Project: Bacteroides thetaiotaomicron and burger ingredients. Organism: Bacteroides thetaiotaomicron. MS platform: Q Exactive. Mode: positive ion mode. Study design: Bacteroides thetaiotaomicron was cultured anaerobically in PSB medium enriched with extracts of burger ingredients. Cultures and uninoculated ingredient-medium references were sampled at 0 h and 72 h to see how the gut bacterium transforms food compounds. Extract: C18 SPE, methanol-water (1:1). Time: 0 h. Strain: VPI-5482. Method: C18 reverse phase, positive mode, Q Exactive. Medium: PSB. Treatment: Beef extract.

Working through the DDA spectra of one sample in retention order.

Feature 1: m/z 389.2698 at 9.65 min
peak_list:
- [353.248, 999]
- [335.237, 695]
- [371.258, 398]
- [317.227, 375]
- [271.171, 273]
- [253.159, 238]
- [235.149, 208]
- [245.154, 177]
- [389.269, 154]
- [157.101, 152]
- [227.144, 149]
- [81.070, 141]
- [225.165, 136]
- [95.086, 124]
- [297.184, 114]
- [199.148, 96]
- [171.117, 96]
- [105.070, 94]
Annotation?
Composition C24H37O4+; not identified further. Class: Steroids and steroid derivatives. Estimated probability 1.00.

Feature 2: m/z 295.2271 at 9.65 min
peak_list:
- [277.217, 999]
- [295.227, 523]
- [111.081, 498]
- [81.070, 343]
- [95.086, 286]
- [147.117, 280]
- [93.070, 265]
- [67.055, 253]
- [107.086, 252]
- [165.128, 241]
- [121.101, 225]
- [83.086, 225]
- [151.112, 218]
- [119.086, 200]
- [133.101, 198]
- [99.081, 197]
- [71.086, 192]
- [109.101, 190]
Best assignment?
Assigned ions: 277.217 C18H29O2+, 111.081 C7H11O+, 81.070 C6H9+. Composition C18H31O3+; not identified further. Estimated probability 1.00.

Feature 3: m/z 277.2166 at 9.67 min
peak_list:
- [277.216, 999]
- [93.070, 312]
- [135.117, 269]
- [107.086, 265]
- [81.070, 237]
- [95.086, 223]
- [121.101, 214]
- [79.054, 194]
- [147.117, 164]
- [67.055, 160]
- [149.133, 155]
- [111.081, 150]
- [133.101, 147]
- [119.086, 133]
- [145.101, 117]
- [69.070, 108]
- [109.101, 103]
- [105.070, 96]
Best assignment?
Assigned ions: 135.117 C10H15+, 121.101 C9H13+, 107.086 C8H11+, 95.086 C7H11+, 93.070 C7H9+, 81.070 C6H9+. Composition C18H29O2+; not identified further. Estimated probability 1.00.

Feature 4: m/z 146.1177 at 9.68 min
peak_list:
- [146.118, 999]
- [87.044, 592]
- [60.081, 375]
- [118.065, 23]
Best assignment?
Composition C7H16NO2+; not identified further. Estimated probability 1.00.

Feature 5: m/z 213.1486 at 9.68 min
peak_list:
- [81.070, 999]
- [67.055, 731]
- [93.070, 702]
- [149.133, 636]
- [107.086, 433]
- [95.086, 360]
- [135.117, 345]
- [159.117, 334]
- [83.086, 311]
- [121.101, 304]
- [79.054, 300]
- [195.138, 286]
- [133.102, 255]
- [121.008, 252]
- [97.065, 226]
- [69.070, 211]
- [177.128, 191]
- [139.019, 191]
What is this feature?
Composition C12H21O3+; not identified further. Estimated probability 1.00.

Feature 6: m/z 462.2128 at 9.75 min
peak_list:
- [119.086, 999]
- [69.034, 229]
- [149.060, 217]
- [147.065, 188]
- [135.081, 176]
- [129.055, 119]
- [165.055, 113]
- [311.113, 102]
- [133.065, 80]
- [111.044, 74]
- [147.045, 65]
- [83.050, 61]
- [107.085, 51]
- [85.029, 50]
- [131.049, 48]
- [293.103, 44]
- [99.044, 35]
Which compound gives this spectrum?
Main product ions: 149.060 C9H9O2+, 147.065 C6H11O4+, 119.086 C9H11+, 69.034 C4H5O+. C24H32NO8+; most likely C24H28O8 as [M+NH4]+. No structure assigned. Estimated probability 0.99.

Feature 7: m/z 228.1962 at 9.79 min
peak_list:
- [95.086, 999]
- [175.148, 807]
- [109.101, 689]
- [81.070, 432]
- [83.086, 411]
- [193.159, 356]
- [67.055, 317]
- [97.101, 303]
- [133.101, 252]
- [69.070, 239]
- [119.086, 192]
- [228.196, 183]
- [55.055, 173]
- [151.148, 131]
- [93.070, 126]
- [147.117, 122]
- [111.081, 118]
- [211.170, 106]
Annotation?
Composition C13H26NO2+; not identified further. Class: Fatty Acyls. Estimated probability 1.00.

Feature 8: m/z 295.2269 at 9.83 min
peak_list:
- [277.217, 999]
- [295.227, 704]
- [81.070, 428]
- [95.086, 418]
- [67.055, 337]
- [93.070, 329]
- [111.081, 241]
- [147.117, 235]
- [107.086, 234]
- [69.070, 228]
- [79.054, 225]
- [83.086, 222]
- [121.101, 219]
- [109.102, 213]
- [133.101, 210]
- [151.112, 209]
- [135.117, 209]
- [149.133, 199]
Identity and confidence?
Composition C18H31O3+; not identified further. Estimated probability 1.00.

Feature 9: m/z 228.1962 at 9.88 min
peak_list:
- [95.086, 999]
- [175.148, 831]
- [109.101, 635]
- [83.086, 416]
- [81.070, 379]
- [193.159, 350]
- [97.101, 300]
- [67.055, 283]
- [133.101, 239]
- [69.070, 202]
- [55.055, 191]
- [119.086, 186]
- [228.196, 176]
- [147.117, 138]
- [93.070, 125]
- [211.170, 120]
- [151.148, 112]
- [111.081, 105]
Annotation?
Composition C13H26NO2+; not identified further. Class: Fatty Acyls. Estimated probability 1.00.

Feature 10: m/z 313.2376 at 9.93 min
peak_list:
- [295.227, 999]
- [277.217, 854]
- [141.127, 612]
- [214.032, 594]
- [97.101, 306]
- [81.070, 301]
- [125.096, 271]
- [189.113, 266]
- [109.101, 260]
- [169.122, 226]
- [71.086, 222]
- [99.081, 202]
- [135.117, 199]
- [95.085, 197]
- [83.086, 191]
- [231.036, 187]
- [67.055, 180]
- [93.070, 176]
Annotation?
Composition C18H33O4+; not identified further. Estimated probability 1.00.

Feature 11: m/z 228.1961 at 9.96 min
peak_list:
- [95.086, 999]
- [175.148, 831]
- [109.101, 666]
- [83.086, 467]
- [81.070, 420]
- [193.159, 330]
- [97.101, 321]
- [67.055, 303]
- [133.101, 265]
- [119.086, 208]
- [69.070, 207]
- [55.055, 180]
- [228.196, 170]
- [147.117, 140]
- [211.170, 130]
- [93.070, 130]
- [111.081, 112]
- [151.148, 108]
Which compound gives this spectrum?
Composition C13H26NO2+; not identified further. Class: Fatty Acyls. Estimated probability 1.00.

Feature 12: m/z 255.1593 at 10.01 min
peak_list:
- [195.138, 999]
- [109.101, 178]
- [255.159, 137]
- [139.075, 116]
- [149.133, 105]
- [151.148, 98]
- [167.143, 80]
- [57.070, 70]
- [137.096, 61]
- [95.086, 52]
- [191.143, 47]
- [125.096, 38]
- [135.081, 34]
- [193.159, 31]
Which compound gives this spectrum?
Composition C14H23O4+; not identified further. Estimated probability 0.99.

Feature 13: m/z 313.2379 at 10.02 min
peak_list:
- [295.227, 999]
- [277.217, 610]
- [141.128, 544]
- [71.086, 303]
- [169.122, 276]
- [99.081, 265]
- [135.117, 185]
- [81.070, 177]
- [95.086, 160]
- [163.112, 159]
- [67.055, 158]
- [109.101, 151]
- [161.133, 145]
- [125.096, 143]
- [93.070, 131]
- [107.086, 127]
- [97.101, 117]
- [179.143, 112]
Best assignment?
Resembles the [M+H-H2O]+ spectrum of FA 18:2;O3 (m/z 311.2217); the precursor differs by +H2. That gives C18H33O4+. Treat the relationship as a lead only.

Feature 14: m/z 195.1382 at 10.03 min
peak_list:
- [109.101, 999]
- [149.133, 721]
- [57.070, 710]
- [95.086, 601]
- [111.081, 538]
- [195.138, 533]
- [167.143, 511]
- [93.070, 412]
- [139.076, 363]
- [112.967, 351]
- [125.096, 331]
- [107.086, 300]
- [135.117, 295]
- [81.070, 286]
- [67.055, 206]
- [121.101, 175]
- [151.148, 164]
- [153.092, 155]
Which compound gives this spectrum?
Composition C12H19O2+; not identified further. Estimated probability 1.00.

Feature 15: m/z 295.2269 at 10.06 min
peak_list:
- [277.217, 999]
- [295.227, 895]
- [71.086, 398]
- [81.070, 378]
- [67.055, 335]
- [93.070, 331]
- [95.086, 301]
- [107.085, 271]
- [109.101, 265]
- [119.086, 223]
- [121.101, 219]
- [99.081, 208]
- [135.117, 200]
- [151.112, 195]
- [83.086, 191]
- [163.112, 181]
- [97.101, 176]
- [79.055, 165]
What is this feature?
Main product ions: 277.217 C18H29O2+, 95.086 C7H11+, 93.070 C7H9+, 81.070 C6H9+, 71.086 C5H11+, 67.055 C5H7+. Composition C18H31O3+; not identified further. Estimated probability 1.00.

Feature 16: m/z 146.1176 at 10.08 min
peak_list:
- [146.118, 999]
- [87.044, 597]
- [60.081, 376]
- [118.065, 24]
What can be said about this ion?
Composition C7H16NO2+; not identified further. Estimated probability 1.00.
Chance of each structure for C7H16NO2 [M]+: Deoxycarnitine, C[N+](C)(C)CCCC(=O)O 0.21 | Acetylcholine, CC(=O)OCC[N+](C)(C)C 0.21 | other 0.58

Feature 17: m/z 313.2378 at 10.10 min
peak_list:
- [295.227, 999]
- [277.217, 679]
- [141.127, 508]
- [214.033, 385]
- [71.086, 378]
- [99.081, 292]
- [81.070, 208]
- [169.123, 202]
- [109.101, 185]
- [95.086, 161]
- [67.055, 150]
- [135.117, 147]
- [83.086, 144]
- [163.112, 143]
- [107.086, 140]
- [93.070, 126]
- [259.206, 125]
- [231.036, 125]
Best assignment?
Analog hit: FA 18:2;O3 | [M+H-H2O]+ | delta +2.0157 | +H2. Ion formula C18H33O4+. The formula is firmer than the structure.

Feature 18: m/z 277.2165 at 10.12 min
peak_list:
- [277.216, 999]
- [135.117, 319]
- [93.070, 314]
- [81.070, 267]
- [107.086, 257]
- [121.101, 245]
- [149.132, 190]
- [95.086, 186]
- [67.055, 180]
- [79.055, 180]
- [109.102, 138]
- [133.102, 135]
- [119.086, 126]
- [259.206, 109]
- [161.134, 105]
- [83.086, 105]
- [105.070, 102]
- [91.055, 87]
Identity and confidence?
Fragments: 149.132 C11H17+, 135.117 C10H15+, 121.101 C9H13+, 107.086 C8H11+, 93.070 C7H9+, 81.070 C6H9+. Composition C18H29O2+; not identified further. Estimated probability 1.00.

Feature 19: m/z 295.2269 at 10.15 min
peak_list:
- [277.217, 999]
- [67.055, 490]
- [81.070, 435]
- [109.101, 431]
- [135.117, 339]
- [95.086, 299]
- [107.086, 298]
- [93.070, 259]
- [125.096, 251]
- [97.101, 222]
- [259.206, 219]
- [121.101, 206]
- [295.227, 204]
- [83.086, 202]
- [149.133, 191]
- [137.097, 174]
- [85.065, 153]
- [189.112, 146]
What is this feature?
Composition C18H31O3+; not identified further. Estimated probability 1.00.

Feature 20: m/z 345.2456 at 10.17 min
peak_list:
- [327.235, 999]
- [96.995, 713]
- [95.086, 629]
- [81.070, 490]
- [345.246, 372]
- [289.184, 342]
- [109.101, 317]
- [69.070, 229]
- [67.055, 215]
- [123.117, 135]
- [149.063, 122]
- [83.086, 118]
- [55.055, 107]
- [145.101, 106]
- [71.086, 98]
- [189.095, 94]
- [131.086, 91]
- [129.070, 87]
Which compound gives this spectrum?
Assigned ions: 327.235 C19H35O2S+, 289.184 C15H29O3S+, 109.101 C8H13+, 96.995 CH5O3S+, 95.086 C7H11+, 81.070 C6H9+. Precursor ion composition C19H37O3S+; no structure assigned.

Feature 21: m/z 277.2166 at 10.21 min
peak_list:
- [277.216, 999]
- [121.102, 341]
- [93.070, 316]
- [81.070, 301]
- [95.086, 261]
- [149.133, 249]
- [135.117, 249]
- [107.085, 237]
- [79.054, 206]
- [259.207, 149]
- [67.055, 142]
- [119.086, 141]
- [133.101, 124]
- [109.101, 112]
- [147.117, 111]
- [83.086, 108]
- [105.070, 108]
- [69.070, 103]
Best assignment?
Fragments: 121.102 C9H13+, 93.070 C7H9+, 81.070 C6H9+. Composition C18H29O2+; not identified further. Estimated probability 1.00.

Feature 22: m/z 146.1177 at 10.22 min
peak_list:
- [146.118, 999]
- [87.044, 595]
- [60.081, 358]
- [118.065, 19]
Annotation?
Composition C7H16NO2+; not identified further. Estimated probability 1.00.

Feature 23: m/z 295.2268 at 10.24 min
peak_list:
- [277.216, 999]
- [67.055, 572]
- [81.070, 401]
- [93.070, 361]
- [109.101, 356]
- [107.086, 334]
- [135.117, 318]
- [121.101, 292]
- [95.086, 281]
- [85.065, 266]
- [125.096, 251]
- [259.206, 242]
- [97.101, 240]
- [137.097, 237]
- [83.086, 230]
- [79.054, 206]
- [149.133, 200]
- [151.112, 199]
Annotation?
Main product ions: 277.216 C18H29O2+, 93.070 C7H9+, 81.070 C6H9+, 67.055 C5H7+. Composition C18H31O3+; not identified further. Estimated probability 1.00.

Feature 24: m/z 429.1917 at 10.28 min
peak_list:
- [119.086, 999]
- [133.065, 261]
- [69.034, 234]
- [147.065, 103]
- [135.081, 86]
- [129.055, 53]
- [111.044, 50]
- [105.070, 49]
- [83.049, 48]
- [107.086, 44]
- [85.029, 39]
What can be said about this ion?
Composition C24H29O7+; not identified further. Estimated probability 0.94.

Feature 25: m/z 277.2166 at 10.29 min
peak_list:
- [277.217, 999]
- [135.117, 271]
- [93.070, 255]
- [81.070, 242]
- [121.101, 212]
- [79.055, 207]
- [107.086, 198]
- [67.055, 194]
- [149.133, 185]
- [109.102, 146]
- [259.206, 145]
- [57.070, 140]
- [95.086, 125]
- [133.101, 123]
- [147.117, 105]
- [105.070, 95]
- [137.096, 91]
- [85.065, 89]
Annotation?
Composition C18H29O2+; not identified further. Estimated probability 1.00.

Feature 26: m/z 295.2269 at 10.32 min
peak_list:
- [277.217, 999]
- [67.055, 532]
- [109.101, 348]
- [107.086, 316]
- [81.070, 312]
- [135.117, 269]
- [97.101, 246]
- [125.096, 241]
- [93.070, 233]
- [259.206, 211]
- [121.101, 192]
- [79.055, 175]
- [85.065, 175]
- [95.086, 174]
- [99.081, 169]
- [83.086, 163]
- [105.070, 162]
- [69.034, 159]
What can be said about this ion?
Fragment formulas: 277.217 C18H29O2+, 67.055 C5H7+. Composition C18H31O3+; not identified further. Estimated probability 1.00.

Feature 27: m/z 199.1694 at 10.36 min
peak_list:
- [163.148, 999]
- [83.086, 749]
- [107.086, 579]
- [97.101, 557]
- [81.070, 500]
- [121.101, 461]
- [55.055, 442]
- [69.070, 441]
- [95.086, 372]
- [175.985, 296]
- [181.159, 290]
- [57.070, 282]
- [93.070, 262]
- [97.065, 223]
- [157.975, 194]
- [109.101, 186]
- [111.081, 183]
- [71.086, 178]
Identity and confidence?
Peaks explained: 163.148 C12H19+, 107.086 C8H11+, 97.101 C7H13+, 83.086 C6H11+. Composition C12H23O2+; not identified further. Estimated probability 1.00.
Chance of each structure: 5-Dodecanolide, CCCCCCCC1CCCC(=O)O1 as [M+H]+ 0.09 | 3-hydroxylauric acid, CCCCCCCCCC(O)CC(=O)O as [M+H-H2O]+ 0.06 | 12-Hydroxy lauric acid, O=C(O)CCCCCCCCCCCO as [M+H-H2O]+ 0.04 | other 0.81

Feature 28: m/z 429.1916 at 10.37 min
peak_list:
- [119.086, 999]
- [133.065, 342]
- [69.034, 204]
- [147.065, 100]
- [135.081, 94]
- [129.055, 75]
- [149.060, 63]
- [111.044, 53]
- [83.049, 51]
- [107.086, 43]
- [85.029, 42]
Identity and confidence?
Fragment formulas: 133.065 C9H9O+, 119.086 C9H11+. Composition C24H29O7+; not identified further. Estimated probability 0.94.

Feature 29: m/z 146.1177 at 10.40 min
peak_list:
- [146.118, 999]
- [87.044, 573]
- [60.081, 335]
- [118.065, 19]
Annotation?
Composition C7H16NO2+; not identified further. Estimated probability 1.00.
